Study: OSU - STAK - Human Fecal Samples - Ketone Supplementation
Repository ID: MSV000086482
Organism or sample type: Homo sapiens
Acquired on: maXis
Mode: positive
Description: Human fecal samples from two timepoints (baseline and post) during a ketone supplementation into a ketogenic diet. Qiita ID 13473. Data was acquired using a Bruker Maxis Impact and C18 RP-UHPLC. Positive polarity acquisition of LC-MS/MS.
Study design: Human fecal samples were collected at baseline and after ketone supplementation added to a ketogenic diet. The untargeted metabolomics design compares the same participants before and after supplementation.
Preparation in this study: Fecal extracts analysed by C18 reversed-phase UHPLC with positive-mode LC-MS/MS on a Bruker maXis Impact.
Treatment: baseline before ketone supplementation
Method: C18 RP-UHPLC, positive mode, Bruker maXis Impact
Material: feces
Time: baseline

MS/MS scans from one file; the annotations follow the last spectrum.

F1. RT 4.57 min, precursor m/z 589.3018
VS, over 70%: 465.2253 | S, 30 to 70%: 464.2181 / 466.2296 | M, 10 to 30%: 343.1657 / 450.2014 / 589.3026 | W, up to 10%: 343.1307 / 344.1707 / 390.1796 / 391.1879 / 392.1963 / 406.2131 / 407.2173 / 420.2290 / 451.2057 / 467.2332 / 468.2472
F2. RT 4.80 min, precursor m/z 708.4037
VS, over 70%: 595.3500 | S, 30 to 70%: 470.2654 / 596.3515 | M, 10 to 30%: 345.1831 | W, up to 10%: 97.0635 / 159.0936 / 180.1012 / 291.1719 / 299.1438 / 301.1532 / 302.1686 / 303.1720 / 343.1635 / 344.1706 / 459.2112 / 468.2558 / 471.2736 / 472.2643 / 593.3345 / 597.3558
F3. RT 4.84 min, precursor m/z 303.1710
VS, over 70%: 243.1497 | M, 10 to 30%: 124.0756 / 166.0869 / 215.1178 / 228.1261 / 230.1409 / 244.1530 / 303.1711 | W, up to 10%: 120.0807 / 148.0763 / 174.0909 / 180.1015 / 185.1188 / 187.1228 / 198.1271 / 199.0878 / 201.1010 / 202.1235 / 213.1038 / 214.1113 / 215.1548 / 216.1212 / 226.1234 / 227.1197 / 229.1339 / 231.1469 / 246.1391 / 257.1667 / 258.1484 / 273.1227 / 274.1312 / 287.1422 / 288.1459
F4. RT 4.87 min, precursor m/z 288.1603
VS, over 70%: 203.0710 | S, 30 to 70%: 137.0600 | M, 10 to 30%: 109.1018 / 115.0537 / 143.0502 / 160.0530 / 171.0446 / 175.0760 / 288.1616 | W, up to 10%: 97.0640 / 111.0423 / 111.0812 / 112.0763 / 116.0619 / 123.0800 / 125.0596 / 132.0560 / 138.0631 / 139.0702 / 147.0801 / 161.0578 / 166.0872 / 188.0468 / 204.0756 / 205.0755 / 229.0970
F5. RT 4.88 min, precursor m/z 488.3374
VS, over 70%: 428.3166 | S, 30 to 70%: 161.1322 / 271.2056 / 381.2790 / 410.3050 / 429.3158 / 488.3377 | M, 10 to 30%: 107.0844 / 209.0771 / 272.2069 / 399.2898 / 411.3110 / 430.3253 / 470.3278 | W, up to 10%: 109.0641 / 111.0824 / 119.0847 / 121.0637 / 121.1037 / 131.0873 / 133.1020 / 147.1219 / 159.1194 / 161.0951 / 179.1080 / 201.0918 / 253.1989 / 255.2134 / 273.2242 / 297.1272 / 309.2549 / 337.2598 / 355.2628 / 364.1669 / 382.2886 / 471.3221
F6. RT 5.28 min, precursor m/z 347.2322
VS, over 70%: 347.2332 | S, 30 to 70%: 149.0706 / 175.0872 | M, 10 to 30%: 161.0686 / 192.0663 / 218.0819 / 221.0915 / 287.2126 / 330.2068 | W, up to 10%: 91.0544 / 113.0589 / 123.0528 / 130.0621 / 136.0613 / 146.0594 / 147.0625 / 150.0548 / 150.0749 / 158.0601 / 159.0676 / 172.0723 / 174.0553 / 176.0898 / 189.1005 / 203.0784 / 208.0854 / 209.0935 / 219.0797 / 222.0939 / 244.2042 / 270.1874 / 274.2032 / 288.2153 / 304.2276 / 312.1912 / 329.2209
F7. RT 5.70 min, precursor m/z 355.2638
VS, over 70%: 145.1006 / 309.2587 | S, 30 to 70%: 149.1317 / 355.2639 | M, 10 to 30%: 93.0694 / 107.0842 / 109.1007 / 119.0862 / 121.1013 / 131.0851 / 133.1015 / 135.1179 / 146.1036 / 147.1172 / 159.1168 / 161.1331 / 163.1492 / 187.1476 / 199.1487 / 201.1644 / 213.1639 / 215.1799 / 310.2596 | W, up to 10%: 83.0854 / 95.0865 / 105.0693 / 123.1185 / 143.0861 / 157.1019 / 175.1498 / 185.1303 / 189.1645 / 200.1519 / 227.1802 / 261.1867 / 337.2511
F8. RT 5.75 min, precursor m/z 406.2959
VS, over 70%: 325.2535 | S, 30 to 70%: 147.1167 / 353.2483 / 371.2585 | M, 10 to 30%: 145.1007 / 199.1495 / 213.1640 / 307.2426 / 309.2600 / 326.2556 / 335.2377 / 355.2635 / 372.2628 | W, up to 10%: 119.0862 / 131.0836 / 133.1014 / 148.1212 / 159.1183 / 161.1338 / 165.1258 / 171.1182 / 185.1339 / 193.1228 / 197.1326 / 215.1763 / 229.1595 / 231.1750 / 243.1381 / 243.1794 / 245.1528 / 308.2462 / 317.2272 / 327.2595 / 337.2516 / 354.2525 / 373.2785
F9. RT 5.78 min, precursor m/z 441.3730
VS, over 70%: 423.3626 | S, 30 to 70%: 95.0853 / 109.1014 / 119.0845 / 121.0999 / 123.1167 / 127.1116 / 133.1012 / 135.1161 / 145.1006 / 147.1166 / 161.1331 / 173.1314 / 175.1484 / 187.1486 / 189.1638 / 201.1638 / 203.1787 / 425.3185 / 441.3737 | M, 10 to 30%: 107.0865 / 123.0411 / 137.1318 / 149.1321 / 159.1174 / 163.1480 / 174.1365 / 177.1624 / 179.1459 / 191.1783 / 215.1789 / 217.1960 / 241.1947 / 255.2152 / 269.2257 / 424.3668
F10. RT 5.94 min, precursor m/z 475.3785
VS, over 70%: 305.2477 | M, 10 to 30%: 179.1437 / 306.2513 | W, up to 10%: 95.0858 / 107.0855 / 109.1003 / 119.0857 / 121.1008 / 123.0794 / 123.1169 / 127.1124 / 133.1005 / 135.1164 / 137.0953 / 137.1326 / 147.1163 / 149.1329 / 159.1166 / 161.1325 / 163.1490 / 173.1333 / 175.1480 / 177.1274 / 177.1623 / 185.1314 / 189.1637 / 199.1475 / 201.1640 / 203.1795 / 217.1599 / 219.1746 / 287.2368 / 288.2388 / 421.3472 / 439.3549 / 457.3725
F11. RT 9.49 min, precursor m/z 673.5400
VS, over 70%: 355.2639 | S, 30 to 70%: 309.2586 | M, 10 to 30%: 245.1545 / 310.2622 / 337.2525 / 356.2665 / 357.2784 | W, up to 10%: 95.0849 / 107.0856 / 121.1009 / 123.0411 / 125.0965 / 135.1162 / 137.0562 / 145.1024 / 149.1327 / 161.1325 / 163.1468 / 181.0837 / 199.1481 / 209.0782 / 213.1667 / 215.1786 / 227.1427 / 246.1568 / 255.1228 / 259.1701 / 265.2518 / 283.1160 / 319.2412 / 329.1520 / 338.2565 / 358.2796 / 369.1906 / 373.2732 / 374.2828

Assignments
F1 (589.3018): Likely formula C33H40N4O6 ([M+H]+, ion C33H41N4O6+). Likely class: Tetrapyrroles and derivatives.
Peak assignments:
343.1657 C19H23N2O4+
390.1796 C23H24N3O3+
406.2131 C24H28N3O3+
450.2014 C25H28N3O5+
464.2181 C26H30N3O5+
589.3026 C33H41N4O6+ precursor
Candidates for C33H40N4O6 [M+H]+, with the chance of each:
CC=C1C(=CC2=NC(=Cc3[nH]c(CC4NC(=O)C(CC)=C4C)c(C)c3CCC(=O)O)C(CCC(=O)O)=C2C)NC(=O)C1C (in silico): 0.13
not listed: 0.87
F2 (708.4037): C41H51FN7O3+ fits the precursor and fragments; [M+H]+ of C41H50FN7O3. Structure not assigned.
Peak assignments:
180.1012 C10H14NO2+
303.1720 C15H20FN6+
595.3500 C36H45N5O3+•
F3 (303.1710): The ion is C17H23N2O3+. Likely class: Tetrapyrroles and derivatives.
Peak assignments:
124.0756 C7H10NO+
148.0763 C9H10NO+
166.0869 C9H12NO2+
180.1015 C10H14NO2+
198.1271 C14H16N+
215.1178 C13H15N2O+
215.1548 C14H19N2+
226.1234 C15H16NO+
228.1261 C14H16N2O+•
229.1339 C14H17N2O+
230.1409 C14H18N2O+•
243.1497 C15H19N2O+
303.1711 C17H23N2O3+ precursor
F4 (288.1603): The ion is C17H22NO3+. Likely class: Phenols.
Peak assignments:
97.0640 C6H9O+
109.1018 C8H13+
111.0812 C7H11O+
112.0763 C6H10NO+
115.0537 C9H7+
123.0800 C8H11O+
125.0596 C7H9O2+
137.0600 C8H9O2+
147.0801 C10H11O+
171.0446 C11H7O2+
175.0760 C11H11O2+
203.0710 C12H11O3+
288.1616 C17H22NO3+ precursor
F5 (488.3374): Likely formula C29H45NO5 ([M+H]+, ion C29H46NO5+). Likely class: Steroids and steroid derivatives.
Peak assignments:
109.0641 C7H9O+
119.0847 C9H11+
133.1020 C10H13+
161.0951 C11H13O+
161.1322 C12H17+
201.0918 C13H13O2+
271.2056 C19H27O+
355.2628 C24H35O2+
381.2790 C26H37O2+
399.2898 C26H39O3+
410.3050 C27H40NO2+
428.3166 C27H42NO3+
470.3278 C29H44NO4+
488.3377 C29H46NO5+ precursor
F6 (347.2322): Likely formula C20H30N2O3 ([M+H]+, ion C20H31N2O3+).
Peak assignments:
91.0544 C7H7+
113.0589 C6H9O2+
146.0594 C9H8NO+
149.0706 C8H9N2O+
150.0548 C8H8NO2+
158.0601 C10H8NO+
159.0676 C10H9NO+•
174.0553 C10H8NO2+
175.0872 C10H11N2O+
192.0663 C10H10NO3+
218.0819 C12H12NO3+
221.0915 C11H13N2O3+
287.2126 C18H27N2O+
304.2276 C19H30NO2+
329.2209 C20H29N2O2+
330.2068 C20H28NO3+
347.2332 C20H31N2O3+ precursor
F7 (355.2638): The ion is C24H35O2+. Likely class: Steroids and steroid derivatives. Possibly formed in the source.
Peak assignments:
83.0854 C6H11+
93.0694 C7H9+
105.0693 C8H9+
109.1007 C8H13+
119.0862 C9H11+
121.1013 C9H13+
131.0851 C10H11+
133.1015 C10H13+
143.0861 C11H11+
145.1006 C11H13+
147.1172 C11H15+
149.1317 C11H17+
157.1019 C12H13+
159.1168 C12H15+
161.1331 C12H17+
187.1476 C14H19+
189.1645 C14H21+
199.1487 C15H19+
201.1644 C15H21+
213.1639 C16H21+
215.1799 C16H23+
227.1802 C17H23+
309.2587 C23H33+
337.2511 C24H33O+
355.2639 C24H35O2+ precursor
F8 (406.2959): Likely formula C24H36O4 ([M+NH4]+, ion C24H40NO4+). Likely class: Steroids and steroid derivatives.
Peak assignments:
119.0862 C9H11+
133.1014 C10H13+
145.1007 C11H13+
147.1167 C11H15+
197.1326 C15H17+
213.1640 C16H21+
229.1595 C16H21O+
245.1528 C16H21O2+
307.2426 C23H31+
317.2272 C24H29+
325.2535 C23H33O+
335.2377 C24H31O+
353.2483 C24H33O2+
371.2585 C24H35O3+
Candidates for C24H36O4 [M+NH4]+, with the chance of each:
3,12-Diketocholanic acid, CC(CCC(=O)O)C1CCC2C3CCC4CC(=O)CCC4(C)C3CC(=O)C12C: 0.45
3,7-Diketocholanic acid, CC(CCC(=O)O)C1CCC2C3C(=O)CC4CC(=O)CCC4(C)C3CCC12C: 0.07
not listed: 0.48
F9 (441.3730): The ion is C30H49O2+. Likely class: Prenol lipids.
Peak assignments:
95.0853 C7H11+
109.1014 C8H13+
119.0845 C9H11+
123.1167 C9H15+
127.1116 C8H15O+
133.1012 C10H13+
135.1161 C10H15+
137.1318 C10H17+
145.1006 C11H13+
147.1166 C11H15+
149.1321 C11H17+
159.1174 C12H15+
161.1331 C12H17+
163.1480 C12H19+
173.1314 C13H17+
175.1484 C13H19+
187.1486 C14H19+
189.1638 C14H21+
191.1783 C14H23+
201.1638 C15H21+
203.1787 C15H23+
215.1789 C16H23+
217.1960 C16H25+
241.1947 C18H25+
269.2257 C20H29+
423.3626 C30H47O+
441.3737 C30H49O2+ precursor
F10 (475.3785): The ion is C30H51O4+.
Peak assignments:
109.1003 C8H13+
119.0857 C9H11+
121.1008 C9H13+
123.0794 C8H11O+
127.1124 C8H15O+
133.1005 C10H13+
135.1164 C10H15+
147.1163 C11H15+
161.1325 C12H17+
177.1274 C12H17O+
179.1437 C12H19O+
189.1637 C14H21+
199.1475 C15H19+
201.1640 C15H21+
287.2368 C20H31O+
305.2477 C20H33O2+
439.3549 C30H47O2+
Candidates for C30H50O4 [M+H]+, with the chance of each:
Bryodulcosigenin, CC(CCC(O)C(C)(C)O)C1CCC2(C)C3CC=C4C(CCC(O)C4(C)C)C3(C)C(=O)CC12C: 0.30
CCC=CCC=CCC=CCC=CCCCCCCC(=O)OC(CCC)CCCCCC(=O)O: 0.03
not listed: 0.67
F11 (673.5400): Likely formula C42H72O6 ([M+H]+, ion C42H73O6+). Likely class: Steroids and steroid derivatives.
Peak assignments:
135.1162 C10H15+
149.1327 C11H17+
215.1786 C16H23+
227.1427 C16H19O+
245.1545 C16H21O2+
265.2518 C18H33O+
309.2586 C23H33+
319.2412 C24H31+
337.2525 C24H33O+
355.2639 C24H35O2+
357.2784 C24H37O2+
373.2732 C24H37O3+
Candidates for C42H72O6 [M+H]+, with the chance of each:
CCCCCCC(O)CCCCCCCCCCC(=O)OC1CCC2(C)C(CCC3C2CC(=O)C2(C)C(C(C)CCC(=O)O)CCC32)C1 (in silico): 0.09
CCCCCCCCC=CCCCCCCCC(=O)OC1CCC2(C)C(C1)CC(O)C1C2CC(O)C2(C)C(C(C)CCC(=O)O)CCC12: 0.07
not listed: 0.84
